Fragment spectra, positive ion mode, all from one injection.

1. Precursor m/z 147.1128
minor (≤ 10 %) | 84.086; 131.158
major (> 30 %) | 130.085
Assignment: Composition C6H15N2O2+; not identified further. It comes off at 312 s. CE 35.
Peak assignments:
  m/z 130.085 C6H12NO2+

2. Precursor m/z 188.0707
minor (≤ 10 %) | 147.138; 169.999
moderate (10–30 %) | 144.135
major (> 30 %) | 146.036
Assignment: Composition C11H10NO2+; not identified further. This ion alone may not settle the call. It comes off at 1031 s. CE 35.

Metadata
Listed for the study as a whole: Jatropha curcas, blank sample
Acquired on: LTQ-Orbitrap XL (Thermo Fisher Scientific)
This injection: isolate: KDRI2022_SE15_JC0004; organism: Jatropha curcas; dev stage: stage 4
Study: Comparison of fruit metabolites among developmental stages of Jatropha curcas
